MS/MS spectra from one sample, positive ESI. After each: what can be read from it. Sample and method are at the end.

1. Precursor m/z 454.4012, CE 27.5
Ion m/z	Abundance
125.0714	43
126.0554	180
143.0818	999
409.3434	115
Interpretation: C26H52N3O3+ fits the precursor and fragments; [M+H]+ of C26H51N3O3. Structure not assigned. Elutes at 5.2 min.
Peaks: 125.0714 = C6H9N2O+; 126.0554 = C6H8NO2+; 143.0818 = C6H11N2O2+; 409.3434 = C24H45N2O3+ (loss of C2H7N)

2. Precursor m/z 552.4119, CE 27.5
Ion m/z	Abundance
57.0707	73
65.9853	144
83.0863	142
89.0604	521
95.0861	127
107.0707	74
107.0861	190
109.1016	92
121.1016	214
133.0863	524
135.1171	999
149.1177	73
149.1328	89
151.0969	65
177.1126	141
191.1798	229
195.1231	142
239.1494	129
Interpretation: Tentative composition C28H58NO9+. Elutes at 5.3 min.
Peaks: 57.0707 = C4H9+; 83.0863 = C6H11+; 89.0604 = C4H9O2+; 95.0861 = C7H11+; 107.0707 = C4H11O3+; 107.0861 = C8H11+; 109.1016 = C8H13+; 121.1016 = C9H13+; 133.0863 = C6H13O3+; 135.1171 = C10H15+; 149.1177 = C7H17O3+; 149.1328 = C11H17+; 151.0969 = C6H15O4+; 177.1126 = C8H17O4+; 191.1798 = C14H23+; 195.1231 = C8H19O5+; 239.1494 = C10H23O6+

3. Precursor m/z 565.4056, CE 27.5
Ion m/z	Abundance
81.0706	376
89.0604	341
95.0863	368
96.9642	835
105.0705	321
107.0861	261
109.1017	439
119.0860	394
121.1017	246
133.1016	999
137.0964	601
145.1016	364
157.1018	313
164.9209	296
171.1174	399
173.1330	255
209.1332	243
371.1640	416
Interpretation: C40H53O2+; most likely C40H52O2 as [M+H]+. No structure assigned. Elutes at 5.4 min.
Peaks: 81.0706 = C6H9+; 95.0863 = C7H11+; 105.0705 = C8H9+; 107.0861 = C8H11+; 109.1017 = C8H13+; 119.0860 = C9H11+; 121.1017 = C9H13+; 133.1016 = C10H13+; 137.0964 = C9H13O+; 145.1016 = C11H13+; 157.1018 = C12H13+; 171.1174 = C13H15+; 173.1330 = C13H17+; 209.1332 = C16H17+
Structure candidates for C40H52O2 [M+H]+, most likely first: 14% Alloxanthin, CC(C#CC1=C(C)CC(O)CC1(C)C)=CC=CC(C)=CC=CC=C(C)C=CC=C(C)C#CC1=C(C)CC(O)CC1(C)C; 86% something else

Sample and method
Sample origin: Homo sapiens
Instrument: Thermo Q Exactive Orbitrap
Preparation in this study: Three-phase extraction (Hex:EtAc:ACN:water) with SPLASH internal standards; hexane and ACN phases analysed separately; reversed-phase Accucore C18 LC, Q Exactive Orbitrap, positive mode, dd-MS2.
Run details: clinical group: healthy; extract: acetonitrile phase (polar lipids); material: adipose tissue; chromatography: Reversed phase; Thermo Accucore C18 (150 x 2.1mm,2.6um); sample source: Gluteal WAT
Data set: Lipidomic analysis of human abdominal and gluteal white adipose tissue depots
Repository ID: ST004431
